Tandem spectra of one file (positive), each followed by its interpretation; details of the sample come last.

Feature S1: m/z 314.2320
60.081:7[C3H10N+] 69.070:5[C5H9+] 82.067:2 85.028:100[C4H5O2+] 95.086:3 119.085:4[C9H11+] 121.065:3 144.101:3 153.127:10[C10H17O+] 157.049:4 166.159:10[C11H20N+] 197.071:4 242.734:3 255.158:16[C14H23O4+ loss of C3H9N] 275.119:3 296.212:4
Result: CAR 10:1, C17H31NO4, [M+H]+; acylcarnitine by its class-specific fragments. Observed at 258 s.

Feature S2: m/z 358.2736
220.170:1 322.252:3[C23H32N+ loss of 2 H2O] 340.263:52[C23H34NO+ loss of H2O] 358.273:100[precursor]
Result: Composition C23H36NO2+; not identified further. (p = 1.00). Observed at 258 s.

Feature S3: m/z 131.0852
91.054:50[C7H7+ loss of C3H4] 103.054:2 115.054:3[C9H7+ loss of CH4] 116.062:15[C9H8+•] 129.070:10 131.085:100[precursor]
Result: Composition C10H11+; not identified further. Likely class: Benzene and substituted derivatives. (p = 1.00). Observed at 264 s.

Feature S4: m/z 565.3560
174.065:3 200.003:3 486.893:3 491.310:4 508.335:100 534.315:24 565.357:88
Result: Unknown. Observed at 264 s.

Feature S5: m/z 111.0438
55.018:3 55.055:15[C4H7+ loss of C2O2] 65.039:12[C5H5+ loss of CH2O2] 67.054:4 69.070:3 71.013:18[C3H3O2+ loss of C3H4] 83.049:93[C5H7O+ loss of CO] 88.004:4 91.054:2 93.033:14[C6H5O+ loss of H2O] 93.070:4 97.009:2 111.044:100[precursor]
Result: Composition C6H7O2+; not identified further. (p = 1.00). Observed at 265 s.

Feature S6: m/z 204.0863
61.029:7[C2H5O2+] 84.044:73[C4H6NO+] 96.044:5[C5H6NO+] 97.028:2[C5H5O2+] 98.060:6[C5H8NO+] 126.055:100[C6H8NO2+ loss of C2H6O3] 127.039:2[C6H7O3+ loss of C2H7NO2] 138.055:56[C7H8NO2+ loss of CH6O3] 144.065:17[C6H10NO3+ loss of C2H4O2] 168.065:7[C8H10NO3+ loss of 2 H2O] 186.076:3[C8H12NO4+ loss of H2O] 204.086:6[precursor]
Result: Neutral formula C8H15NO6 ([M+H-H2O]+); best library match N-acetylglucosamine, SMILES CC(O)=NC1C(O)OC(CO)C(O)C1O. Observed at 269 s.

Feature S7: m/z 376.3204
69.070:10[C5H9+] 90.091:2 95.086:2 107.085:2 119.085:2 121.101:2 135.117:2 137.096:1 201.162:1 236.200:2 290.247:6[C19H32NO+ loss of C5H10O] 308.258:67[C19H34NO2+ loss of C5H8] 358.205:3 376.320:100[precursor]
Result: Composition C24H42NO2+; not identified further. (p = 0.99). Observed at 270 s.

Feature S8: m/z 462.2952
80.049:5[C5H6N+] 81.045:5[C4H5N2+] 95.060:4 107.060:72[C6H7N2+] 121.076:9[C7H9N2+] 161.106:2 187.123:3 201.139:4 221.153:3 285.196:6[C18H25N2O+] 299.211:3 301.227:6[C19H29N2O+] 309.194:3 327.206:100[C20H27N2O2+] 444.285:99[C25H38N3O4+ loss of H2O]
Result: Ion C25H40N3O5+, likely [M+H]+ of C25H39N3O5; structure open. (p = 0.74). Observed at 271 s.

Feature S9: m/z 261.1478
79.054:24[C6H7+] 91.054:27[C7H7+] 93.070:32[C7H9+] 97.065:71[C6H9O+] 107.085:22[C8H11+] 119.085:32[C9H11+] 121.065:100[C8H9O+] 123.044:79[C7H7O2+] 125.059:25[C7H9O2+] 131.085:35[C10H11+] 133.101:55[C10H13+] 135.080:43[C9H11O+] 141.054:24[C7H9O3+] 147.080:43[C10H11O+] 159.080:50[C11H11O+] 161.096:23[C11H13O+] 197.132:30[C15H17+ loss of CH2O2 + H2O] 207.116:21[C16H15+ loss of 3 H2O] 215.143:32[C15H19O+ loss of CH2O2] 225.127:65[C16H17O+ loss of 2 H2O] 243.138:56[C16H19O2+ loss of H2O] 261.148:88[precursor]
Result: Composition C16H21O3+; not identified further. (p = 1.00). Observed at 273 s.

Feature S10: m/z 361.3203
67.054:3[C5H7+] 79.054:3[C6H7+] 81.070:8[C6H9+] 93.070:5[C7H9+] 95.085:5[C7H11+] 96.081:15[C6H10N+] 98.096:18[C6H12N+] 107.085:6[C8H11+] 109.101:6[C8H13+] 110.097:2[C7H12N+] 121.101:4[C9H13+] 123.116:4[C9H15+] 135.116:2[C10H15+] 138.091:8[C8H12NO+] 140.107:2[C8H14NO+] 150.127:2[C10H16N+] 202.086:3 279.241:6 301.155:3 302.283:7[C21H36N+ loss of C2H5NO] 343.227:3 361.321:100[precursor]
Result: Composition C23H41N2O+; not identified further. (p = 0.91). Observed at 274 s.

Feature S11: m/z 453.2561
58.895:2 128.032:6[C3H7NNaO3+] 159.837:2 173.210:2 244.141:2 249.182:14[C14H26NaO2+] 256.150:2 290.207:2 320.219:7[C17H31NNaO3+] 336.877:2 348.213:10[C18H31NNaO4+] 366.225:35[C18H33NNaO5+ loss of C3H5NO2] 391.258:4 392.050:2 435.244:9[C21H36N2NaO6+ loss of H2O] 453.257:100[precursor]
Result: Ion C21H38N2NaO7+, likely [M+Na]+ of C21H38N2O7; structure open. (p = 0.96). Observed at 279 s.

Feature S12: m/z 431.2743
60.045:5[C2H6NO+] 71.086:10[C5H11+] 83.085:5[C6H11+] 99.080:18[C6H11O+] 100.039:5[C4H6NO2+] 106.050:20[C3H8NO3+] 116.034:15[C4H6NO3+] 119.085:7[C9H11+] 135.117:8[C10H15+] 145.061:100[C5H9N2O3+] 163.071:7[C5H11N2O4+] 187.071:7[C7H11N2O4+] 205.195:7[C15H25+] 227.200:25[C14H27O2+] 233.190:5[C16H25O+] 251.200:15[C16H27O2+] 269.211:8[C16H29O3+] 280.227:10[C17H30NO2+] 298.237:17[C17H32NO3+] 326.232:14[C18H32NO4+] 395.253:13[C21H35N2O5+ loss of 2 H2O] 413.264:19[C21H37N2O6+ loss of H2O]
Result: Ion C21H39N2O7+, likely [M+H]+ of C21H38N2O7; structure open. Likely class: Carboxylic acids and derivatives. (p = 0.98). Observed at 280 s.

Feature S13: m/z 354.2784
67.054:3[C5H7+] 79.054:4[C6H7+] 85.046:2 91.054:12[C7H7+] 93.069:1[C7H9+] 94.952:1 105.070:5[C8H9+] 109.089:2 122.096:2[C8H12N+] 133.101:4[C10H13+] 134.095:2[C9H12N+] 148.111:2[C10H14N+] 162.127:17[C11H16N+] 166.047:1 178.158:2 222.150:3 223.988:1 234.185:2[C15H24NO+] 248.242:1 312.124:2 336.268:2[C24H34N+ loss of H2O] 354.277:100[precursor]
Result: Ion C24H36NO+, likely [M+H]+ of C24H35NO; structure open. (p = 0.76). Observed at 283 s.

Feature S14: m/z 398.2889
60.081:18[C3H10N+] 67.055:22[C5H7+] 69.070:18[C5H9+] 79.054:15[C6H7+] 81.070:34[C6H9+] 83.086:29[C6H11+] 85.028:74[C4H5O2+] 93.070:18[C7H9+] 95.086:33[C7H11+] 107.086:23[C8H11+] 109.101:27[C8H13+] 117.054:17[C5H9O3+] 121.102:19[C9H13+] 123.116:16[C9H15+] 128.107:21[C7H14NO+] 136.853:16 141.091:30[C8H13O2+] 155.085:19[C12H11+] 162.128:100[C11H16N+] 169.086:19[C9H13O3+] 187.096:17[C9H15O4+] 210.150:35[C12H20NO2+]
Result: Fragments are those of a acylcarnitine. Mass fits CAR 15:2;O, C22H39NO5, as [M+H]+. The places of the oxygens and of any double bond are not determined. Observed at 283 s.

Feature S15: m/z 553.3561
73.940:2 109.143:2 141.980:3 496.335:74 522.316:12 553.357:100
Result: No annotation. Observed at 288 s.

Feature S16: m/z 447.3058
60.045:6[C2H6NO+] 69.070:5[C5H9+] 76.040:6[C2H6NO2+] 81.070:6[C6H9+] 83.086:5[C6H11+] 95.085:11[C7H11+] 97.101:5[C7H13+] 100.039:3 106.050:31[C3H8NO3+] 116.034:14[C4H6NO3+] 121.101:4 145.061:100[C5H9N2O3+] 148.112:6[C10H14N+] 163.071:5[C5H11N2O4+] 187.071:6[C7H11N2O4+] 249.221:5[C17H29O+] 278.248:22[C18H32NO+] 296.258:26[C18H34NO2+] 324.253:26[C19H34NO3+] 342.262:3 393.272:9 411.285:41[C22H39N2O5+ loss of 2 H2O]
Result: Composition C22H43N2O7+; not identified further. This ion alone may not settle the call. (p = 0.93). Observed at 292 s.

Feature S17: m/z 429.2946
60.045:7[C2H6NO+] 69.070:7[C5H9+] 70.065:7[C4H8N+] 81.070:10[C6H9+] 83.086:5[C6H11+] 95.086:12[C7H11+] 106.050:23[C3H8NO3+] 107.086:8[C8H11+] 110.071:6 116.034:17[C4H6NO3+] 133.100:5[C10H13+] 138.128:19[C9H16N+] 145.061:100[C5H9N2O3+] 151.147:5[C11H19+] 181.134:6[C10H17N2O+] 187.072:6[C7H11N2O4+] 278.246:17 296.259:26[C18H34NO2+] 324.253:12[C19H34NO3+] 355.273:11 393.272:12 411.284:26[C22H39N2O5+ loss of H2O]
Result: Ion C22H41N2O6+, likely [M+H]+ of C22H40N2O6; structure open. Likely class: Carboxylic acids and derivatives. (p = 0.92). Observed at 292 s.

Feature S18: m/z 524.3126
69.070:11[C5H9+] 81.070:6[C6H9+] 93.070:5[C7H9+] 96.081:5[C6H10N+] 99.080:5[C6H11O+] 105.070:3[C8H9+] 110.096:25[C7H12N+] 111.080:3[C7H11O+] 119.085:4[C9H11+] 121.101:3[C9H13+] 124.112:5[C8H14N+] 127.076:4[C7H11O2+] 138.091:14[C8H12NO+] 147.117:8[C11H15+] 156.102:41[C8H14NO2+] 310.157:3 370.213:3[C19H33NO4P+] 432.266:4[C25H39NO3P+ loss of C3H8O3] 450.277:8[C25H41NO4P+ loss of C3H6O2] 506.236:3 506.304:13[C28H45NO5P+ loss of H2O] 524.313:100[precursor]
Result: The ion is best explained as C28H47NO6P+. Observed at 293 s.

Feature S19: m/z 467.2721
128.031:5[C3H7NNaO3+] 140.031:2[C4H7NNaO3+] 174.960:1 209.053:1 227.062:1 263.198:15[C15H28NaO2+] 294.813:1 299.921:1 304.224:2[C17H31NNaO2+] 323.219:2[C17H32NaO4+] 334.235:5[C18H33NNaO3+] 345.910:1 362.230:9[C19H33NNaO4+] 380.240:30[C19H35NNaO5+ loss of C3H5NO2] 405.270:4 437.262:1[C21H38N2NaO6+ loss of CH2O] 449.260:7[C22H38N2NaO6+ loss of H2O] 467.272:100[precursor]
Result: Ion C22H40N2NaO7+, likely [M+Na]+ of C22H40N2O7; structure open. Likely class: Carboxylic acids and derivatives. (p = 0.99). Observed at 296 s.

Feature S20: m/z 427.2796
81.070:4 95.085:6[C7H11+] 116.034:16[C4H6NO3+] 145.061:100[C5H9N2O3+] 187.071:6[C7H11N2O4+] 294.242:3 409.269:10[C22H37N2O5+ loss of H2O] 427.280:11[precursor]
Result: Composition C22H39N2O6+; not identified further. Likely class: Carboxylic acids and derivatives. (p = 0.90). Observed at 296 s.

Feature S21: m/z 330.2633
60.081:8[C3H10N+] 71.086:2 84.081:3 85.028:100[C4H5O2+] 85.101:3 95.085:2 169.158:6[C11H21O+] 271.190:11[C15H27O4+ loss of C3H9N] 312.208:6 330.263:38[precursor]
Result: CAR 11:0, C18H35NO4, [M+H]+; acylcarnitine by its class-specific fragments. The spectrum gives chain length, not branching or attachment site. Observed at 299 s.

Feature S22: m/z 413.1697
138.090:7[C8H12NO+] 172.076:10[C11H10NO+] 186.091:8[C12H12NO+] 214.121:8 230.081:22[C13H12NO3+] 232.097:20[C13H14NO3+] 244.096:18[C14H14NO3+] 246.112:14[C14H16NO3+] 260.128:13[C15H18NO3+] 277.132:12 281.164:8[C18H21N2O+] 301.140:12 323.173:10 339.168:12 341.185:25[C20H25N2O3+ loss of C2O3] 349.154:26[C21H21N2O3+ loss of CH2O2 + H2O] 351.170:58[C21H23N2O3+ loss of CH2O3] 367.165:100[C21H23N2O4+ loss of CH2O2] 369.182:69 395.158:7 395.277:9 413.170:74[precursor]
Result: Composition C22H25N2O6+; not identified further. (p = 0.99). Observed at 299 s.

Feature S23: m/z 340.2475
67.054:11[C5H7+] 69.070:13[C5H9+] 81.070:13[C6H9+] 83.085:9[C6H11+] 85.065:11[C5H9O+] 93.069:8[C7H9+] 95.085:100[C7H11+] 97.101:16[C7H13+] 100.039:10[C4H6NO2+] 107.086:8[C8H11+] 109.101:24[C8H13+] 111.117:11[C8H15+] 119.085:14[C9H11+] 121.101:10[C9H13+] 123.117:14[C9H15+] 135.117:25[C10H15+] 219.211:9[C16H27+] 241.216:35[C15H29O2+ loss of C4H5NO2] 247.205:12[C17H27O+ loss of C2H7NO3] 265.215:38[C17H29O2+ loss of C2H5NO2] 282.242:18[C17H32NO2+ loss of C2H2O2] 312.254:27[C18H34NO3+ loss of CO]
Result: Composition C19H34NO4+; not identified further. (p = 0.99). Observed at 300 s.

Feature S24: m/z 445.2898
60.045:5[C2H6NO+] 95.085:30[C7H11+] 97.101:5[C7H13+] 106.050:20[C3H8NO3+] 109.101:8[C8H13+] 116.034:14[C4H6NO3+] 119.085:6[C9H11+] 135.117:8[C10H15+] 145.061:100[C5H9N2O3+] 163.071:8[C5H11N2O4+] 187.072:7[C7H11N2O4+] 219.209:4 241.216:23[C15H29O2+] 247.205:5[C17H27O+] 265.215:14[C17H29O2+] 282.242:7[C17H32NO2+] 283.227:5[C17H31O3+] 294.242:9[C18H32NO2+] 312.253:25[C18H34NO3+] 340.247:21[C19H34NO4+] 409.269:15[C22H37N2O5+ loss of 2 H2O] 427.280:27[C22H39N2O6+ loss of H2O]
Result: Ion C22H41N2O7+, likely [M+H]+ of C22H40N2O7; structure open. Likely class: Carboxylic acids and derivatives. (p = 0.98). Observed at 300 s.

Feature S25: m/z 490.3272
80.050:2 81.045:5[C4H5N2+] 107.060:54[C6H7N2+] 249.185:5[C16H25O2+] 313.227:10[C20H29N2O+] 327.242:3 329.258:5[C21H33N2O+] 355.238:100[C22H31N2O2+] 418.293:4[C25H40NO4+ loss of C2H4N2O] 472.316:68[C27H42N3O4+ loss of H2O]
Result: Best ion formula, uncertain: C27H44N3O5+. (p = 0.86). Observed at 305 s.

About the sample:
Source given for the study: environmental samples
MS platform: Q Exactive
Preparation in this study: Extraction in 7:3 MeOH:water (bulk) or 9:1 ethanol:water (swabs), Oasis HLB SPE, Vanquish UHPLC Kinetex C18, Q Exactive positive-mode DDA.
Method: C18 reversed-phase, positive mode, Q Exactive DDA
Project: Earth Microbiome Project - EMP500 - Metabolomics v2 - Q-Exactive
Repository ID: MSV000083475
